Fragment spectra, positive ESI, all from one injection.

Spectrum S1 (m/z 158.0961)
158.0962 (999) <precursor> | 156.0785 (25) | 143.0725 (322) <C10H9N+•> | 141.0902 (19) | 140.1076 (15) | 133.9808 (21) | 131.0662 (25) | 130.0647 (65) <C9H8N+ (loss of C2H4)> | 128.9494 (28) | 128.1071 (22) | 128.0483 (27) <C9H6N+ (loss of C2H6)> | 125.0014 (15) | 117.0586 (19) | 116.9724 (18) | 112.0720 (22) | 106.9935 (57) | 97.1008 (27) | 97.0592 (69) | 83.0832 (28)
Assignment: Composition C11H12N+; not identified further. May be an in-source fragment. Confidence 0.98. Retention 136 s.

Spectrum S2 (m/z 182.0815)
182.0811 (169) <precursor> | 178.9946 (41) | 165.0749 (51) | 164.0703 (999) <C9H10NO2+ (loss of H2O)> | 156.9696 (24) | 151.0696 (58) | 141.9476 (30) | 136.0761 (464) <C8H10NO+ (loss of CH2O2)> | 131.9722 (95) | 122.0571 (40)
Assignment: Ion C9H12NO3+, likely [M+H]+ of C9H11NO3; structure open. Confidence 0.99. Retention 182 s.

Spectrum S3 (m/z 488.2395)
488.2398 (346) <precursor> | 470.2317 (29) | 410.2047 (38) | 347.1464 (39) | 346.1468 (262) | 345.1437 (999) <C18H21N2O5+> | 327.1376 (29) | 309.1319 (24) | 299.1368 (39) | 287.1137 (19) | 285.1226 (46) <C16H17N2O3+> | 268.1251 (27) | 267.1079 (21) | 265.1349 (28) | 213.1374 (21) | 213.1062 (24) | 194.1241 (20) | 180.1009 (19) | 138.0567 (20) | 126.0950 (23) | 103.0429 (19) | 89.0574 (22)
Assignment: Composition C25H34N3O7+; not identified further. Confidence 0.96. Retention 217 s.

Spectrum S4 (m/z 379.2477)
379.2503 (346) <precursor> | 377.1942 (172) | 362.2411 (195) | 361.2378 (999) <C22H33O4+ (loss of H2O)> | 350.6817 (141) | 334.2454 (136) | 333.2400 (505) <C21H33O3+ (loss of CH2O2)> | 325.2143 (177) <C22H29O2+ (loss of 3 H2O)> | 316.2313 (218) | 315.2326 (784) <C21H31O2+ (loss of CH2O2 + H2O)> | 311.1165 (115) | 298.2233 (223) | 297.2220 (615) <C21H29O+ (loss of CH6O4)> | 279.2130 (182) | 269.1865 (146) | 261.1651 (105) | 239.1804 (136) | 229.1662 (169) | 199.1308 (192) | 181.1022 (105) | 173.1356 (120) | 133.1003 (213) <C10H13+>
Assignment: Composition C22H35O5+; not identified further. Confidence 1.00. Retention 235 s.

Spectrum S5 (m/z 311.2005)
311.2001 (999) <precursor> | 293.1889 (224) <C21H25O+ (loss of H2O)> | 269.1904 (56) <C19H25O+ (loss of C2H2O)> | 267.1762 (114) | 241.1208 (71) <C16H17O2+ (loss of C5H10)> | 225.1256 (67) <C16H17O+ (loss of C5H10O)> | 211.1114 (59) <C15H15O+> | 209.0962 (50) <C15H13O+> | 203.1438 (93) <C14H19O+> | 177.1263 (139) <C12H17O+> | 173.0973 (105) | 161.0980 (57) | 151.1103 (62) | 147.0807 (257) <C10H11O+> | 137.0938 (59) | 135.0802 (166) <C9H11O+> | 133.1028 (70) | 131.0847 (54) <C10H11+> | 122.0695 (64) | 121.0647 (310) <C8H9O+> | 119.0843 (62) <C9H11+> | 109.0997 (51)
Assignment: Composition C21H27O2+; not identified further. Likely class: Steroids and steroid derivatives. May be an in-source fragment. Confidence 1.00. Retention 248 s.

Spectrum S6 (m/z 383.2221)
383.2222 (183) <precursor> | 381.1887 (135) | 365.2115 (180) <C24H29O3+ (loss of H2O)> | 347.2014 (74) <C24H27O2+ (loss of 2 H2O)> | 338.2177 (186) | 337.2159 (999) <C23H29O2+ (loss of CH2O2)> | 320.2022 (52) | 319.2081 (395) | 265.1587 (154) <C19H21O+> | 225.1290 (55) | 197.1338 (50) | 175.1112 (62) <C12H15O+> | 173.0984 (154) | 161.0954 (74) <C11H13O+> | 159.0795 (76) <C11H11O+> | 157.1000 (81) <C12H13+> | 147.0807 (149) <C10H11O+> | 145.0997 (114) | 135.1161 (46) <C10H15+> | 135.0802 (64) <C9H11O+> | 121.0988 (102) | 121.0659 (105)
Assignment: Composition C24H31O4+; not identified further. Likely class: Steroids and steroid derivatives. Confidence 0.98. Retention 274 s.
Possible structures (probability): CC(C=CC(=O)O)C1CCC2C3C(O)CC4=CC(=O)C=CC4(C)C3CC(O)C12C as [M+H-H2O]+ 10%; CC(C=CC(=O)O)C1CCC2C3CCC4=CC(=O)C=CC4(C)C3CC(=O)C12C as [M+H]+ (in silico) 9%; not listed 81%

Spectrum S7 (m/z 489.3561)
489.3521 (115) <precursor> | 471.3517 (97) | 470.3394 (85) | 469.3001 (85) | 453.3401 (84) | 444.3526 (360) | 443.3536 (999) <C29H47O3+ (loss of CH2O2)> | 426.3492 (144) <C29H46O2+•> | 425.3399 (544) <C29H45O2+ (loss of CH2O2 + H2O)> | 408.3546 (117) | 407.3349 (141) | 255.2137 (82) | 205.1550 (132) | 201.1652 (109) | 191.1819 (139) | 191.1412 (78) | 187.1481 (126) <C14H19+> | 149.1326 (156) <C11H17+> | 135.0796 (88) <C9H11O+> | 133.1017 (85) <C10H13+> | 123.1163 (102) <C9H15+> | 121.1021 (118)
Assignment: Composition C30H49O5+; not identified further. Confidence 1.00. Retention 293 s.
Possible structures for C30H48O5 [M+H]+ (probability): euscaphic acid, CC1CCC2(C(=O)O)CCC3(C)C(=CCC4C5(C)CC(O)C(O)C(C)(C)C5CCC43C)C2C1(C)O 18%; salvin A, CC1CCC2(C(=O)O)CCC3(C)C(=CCC4C3(C)CCC3(O)C(C)(C)C(O)C(O)CC43C)C2C1C 8%; CC1CCC2(C(=O)O)CCC3(C)C(=CCC4C5(C)C(O)C(O)C(O)C(C)(C)C5CCC43C)C2C1C 6%; not listed 68%

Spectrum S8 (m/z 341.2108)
341.2106 (999) <precursor> | 339.1721 (52) | 323.2009 (83) <C22H27O2+ (loss of H2O)> | 318.1835 (57) | 299.1632 (61) <C19H23O3+ (loss of C3H6)> | 268.1801 (59) | 267.1738 (73) <C19H23O+ (loss of C3H6O2)> | 174.1033 (55) | 173.0965 (231) <C12H13O+> | 171.0798 (145) <C12H11O+> | 159.0779 (92) | 147.0806 (776) <C10H11O+> | 145.0629 (67) | 135.0819 (77) | 134.1047 (63) | 133.1034 (89) | 132.0588 (106) | 131.0831 (75) | 121.1001 (130) <C9H13+> | 121.0628 (132) | 119.0822 (114) | 111.0815 (60)
Assignment: Composition C22H29O3+; not identified further. Likely class: Steroids and steroid derivatives. Confidence 1.00. Retention 297 s.

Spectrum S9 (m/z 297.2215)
297.2223 (962) <precursor> | 187.1133 (111) | 177.1621 (109) | 175.1468 (207) <C13H19+> | 173.0962 (330) <C12H13O+> | 164.1507 (73) | 163.1469 (415) <C12H19+> | 161.0955 (74) <C11H13O+> | 159.0814 (210) | 149.1309 (66) | 148.0828 (93) | 147.0788 (323) | 135.0803 (226) <C9H11O+> | 133.0664 (109) | 122.0691 (104) | 121.1025 (146) | 121.0638 (999) <C8H9O+> | 119.0863 (102) <C9H11+> | 109.1001 (84) <C8H13+> | 107.0858 (124) <C8H11+> | 95.0843 (69) <C7H11+> | 81.0703 (102) <C6H9+>
Assignment: Composition C21H29O+; not identified further. Likely class: Steroids and steroid derivatives. Confidence 1.00. Retention 301 s.
Possible structures (probability): CCC1(O)CCC2C3CCC4=CC(=O)C=CC4(C)C3CCC21C as [M+H-H2O]+ 11%; CC=C1CCC2C3CCC4=CC(=O)C=CC4(C)C3CCC12C as [M+H]+ 7%; 17beta-Hydroxy-7alpha,17-dimethylandrosta-1,4-dien-3-one, CC1CC2=CC(=O)C=CC2(C)C2CCC3(C)C(CCC3(C)O)C12 as [M+H-H2O]+ 5%; not listed 77%

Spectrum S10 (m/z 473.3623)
471.3449 (179) | 456.3748 (116) | 455.3484 (191) <C30H47O3+ (loss of H2O)> | 437.3452 (330) | 410.3464 (147) | 409.3446 (370) <C29H45O+ (loss of CH2O2 + H2O)> | 249.1832 (311) <C16H25O2+> | 207.1747 (103) <C14H23O+> | 206.1620 (177) | 205.1579 (999) <C14H21O+> | 204.1847 (95) | 203.1789 (381) <C15H23+> | 203.1420 (93) <C14H19O+> | 201.1662 (103) | 191.1791 (179) <C14H23+> | 189.1639 (395) <C14H21+> | 187.1483 (198) <C14H19+> | 163.1133 (135) | 153.0899 (111) <C9H13O2+> | 121.1041 (141) | 119.0829 (95) | 93.0702 (114) <C7H9+>
Assignment: Composition C30H49O4+; not identified further. Likely class: Prenol lipids. Confidence 1.00. Retention 364 s.

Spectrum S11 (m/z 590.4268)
590.4255 (999) <precursor> | 588.3727 (45) | 587.3949 (54) | 575.4003 (85) | 574.4046 (145) | 573.4012 (333) <C31H57O9+ (loss of NH3)> | 448.2710 (35) | 447.2577 (42) <C22H39O9+> | 335.2566 (53) | 291.2326 (293) <C19H31O2+> | 259.1204 (38) <C15H17NO3+•> | 248.2097 (51) | 247.2077 (225) | 177.1099 (84) | 143.0878 (34) | 141.1634 (36) <C10H21+> | 133.0844 (203) | 121.0651 (114) <C8H9O+> | 90.0636 (42) | 89.0585 (130) | 87.0451 (66) | 85.1005 (127) <C6H13+>
Assignment: Composition C31H60NO9+; not identified further. Confidence 0.97. Retention 384 s.

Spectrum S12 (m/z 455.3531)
455.3491 (222) <precursor> | 437.3434 (148) | 410.3563 (139) | 409.3478 (278) <C29H45O+ (loss of CH2O2)> | 284.2708 (163) | 283.2637 (376) <C18H35O2+> | 268.2176 (142) <C20H28+•> | 261.1876 (179) | 221.1903 (166) <C15H25O+> | 219.1773 (123) | 207.1808 (154) | 206.1695 (157) | 205.2061 (136) | 205.1592 (999) <C14H21O+> | 204.1861 (170) <C15H24+•> | 203.1789 (512) <C15H23+> | 202.1689 (213) | 201.1652 (219) | 189.1634 (222) <C14H21+> | 163.1461 (349) | 109.1030 (253) | 95.0844 (259) <C7H11+>
Assignment: Composition C30H47O3+; not identified further. Likely class: Prenol lipids. Confidence 0.99. Retention 444 s.
Possible structures (probability): oleanonic acid, CC1(C)CCC2(C(=O)O)CCC3(C)C(=CCC4C5(C)CCC(=O)C(C)(C)C5CCC43C)C2C1 as [M+H]+ 7%; Maslinic acid, CC1(C)CCC2(C(=O)O)CCC3(C)C(=CCC4C5(C)CC(O)C(O)C(C)(C)C5CCC43C)C2C1 as [M+H-H2O]+ 7%; Corosolic acid, CC1CCC2(C(=O)O)CCC3(C)C(=CCC4C5(C)CC(O)C(O)C(C)(C)C5CCC43C)C2C1C as [M+H-H2O]+ 6%; Ursonic acid, CC1CCC2(C(=O)O)CCC3(C)C(=CCC4C5(C)CCC(=O)C(C)(C)C5CCC43C)C2C1C as [M+H]+ 6%; Hederagenin, CC1(C)CCC2(C(=O)O)CCC3(C)C(=CCC4C5(C)CCC(O)C(C)(CO)C5CCC43C)C2C1 as [M+H-H2O]+ 5%; not listed 69%

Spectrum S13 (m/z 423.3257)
421.0576 (89) | 355.2560 (98) | 299.1819 (93) | 288.1928 (98) | 245.1528 (81) <C16H21O2+> | 231.1358 (91) | 205.1219 (190) <C13H17O2+> | 204.1868 (86) | 191.0947 (81) | 179.1015 (135) | 177.0992 (86) | 165.0913 (999) <C10H13O2+> | 164.0826 (190) <C10H12O2+•> | 163.1445 (76) | 137.1362 (172) | 136.0900 (93) | 135.1168 (130) <C10H15+> | 123.1201 (143) | 109.1024 (219) | 95.0862 (266) <C7H11+> | 87.0411 (190) | 81.0667 (253)
Assignment: Composition C29H43O2+; not identified further. Likely class: Prenol lipids. Confidence 0.99. Retention 523 s.
Possible structures (probability): Vatiquinone, CC(C)=CCCC(C)=CCCC(C)=CCCC(C)(O)CCC1=C(C)C(=O)C(C)=C(C)C1=O as [M+H-H2O]+ 45%; CC(C)=CCCC(C)=CC=CC(C)=CCCC1(C)CCc2c(C)c(O)c(C)c(C)c2O1 as [M+H]+ 8%; not listed 47%

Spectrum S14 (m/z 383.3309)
383.3338 (258) <precursor> | 365.3196 (46) <C27H41+ (loss of H2O)> | 338.3451 (82) | 327.2645 (42) | 299.2336 (62) | 257.1880 (72) <C18H25O+> | 249.2578 (99) <C18H33+> | 247.2027 (64) | 245.1834 (42) | 175.1108 (73) <C12H15O+> | 165.1620 (102) | 161.0949 (125) <C11H13O+> | 149.0962 (44) <C10H13O+> | 147.0789 (104) | 137.1287 (111) | 135.0806 (118) <C9H11O+> | 123.1180 (98) | 122.0696 (60) | 121.0644 (999) <C8H9O+> | 111.1158 (136) <C8H15+> | 109.1042 (53) | 95.0840 (96)
Assignment: Composition C27H43O+; not identified further. Confidence 0.93. Retention 540 s.

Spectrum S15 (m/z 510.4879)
510.4908 (86) <precursor> | 508.5729 (21) | 495.4972 (36) | 494.4892 (137) | 493.4813 (345) | 492.4775 (999) <C32H62NO2+ (loss of H2O)> | 476.4468 (21) | 475.4491 (108) <C32H59O2+ (loss of H2O + NH3)> | 458.4417 (25) | 270.2829 (20) | 254.2533 (17) | 227.1988 (18) | 205.1957 (26) | 166.1629 (17) | 163.1492 (20) | 149.1326 (17) | 137.1317 (18) | 135.1184 (18) | 109.1012 (24) | 97.1015 (30) | 95.0852 (23) | 83.0852 (20)
Assignment: Ion C32H64NO3+, likely [M+H]+ of C32H63NO3; structure open. Confidence 0.93. Retention 563 s.
Possible structures for C32H63NO3 [M+H]+ (probability): 32-amino-32-oxodotriacontanoic acid, NC(=O)CCCCCCCCCCCCCCCCCCCCCCCCCCCCCCC(=O)O 42%; not listed 58%

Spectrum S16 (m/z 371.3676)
371.3656 (999) <precursor> | 315.3088 (99) | 301.2919 (89) | 275.2707 (107) | 261.2590 (188) | 247.2399 (95) <C18H31+> | 205.1935 (119) <C15H25+> | 203.1765 (118) | 191.1783 (105) <C14H23+> | 189.1639 (117) <C14H21+> | 179.1774 (157) | 177.1632 (118) <C13H21+> | 165.1671 (156) | 163.1486 (311) <C12H19+> | 149.1318 (360) <C11H17+> | 137.1317 (112) <C10H17+> | 135.1183 (255) | 123.1158 (199) <C9H15+> | 121.1014 (97) <C9H13+> | 109.1014 (370) <C8H13+> | 95.0853 (315) <C7H11+> | 83.0841 (102)
Assignment: Composition C27H47+; not identified further. Likely class: Steroids and steroid derivatives. Confidence 0.99. Retention 594 s.

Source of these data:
Organism or sample type: Homo sapiens
Acquired on: maXis
Study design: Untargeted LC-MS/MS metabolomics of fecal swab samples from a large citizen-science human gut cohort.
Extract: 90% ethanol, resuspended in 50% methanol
Clinical group: healthy
Material: feces
Data set: AmericanGut3K dataset
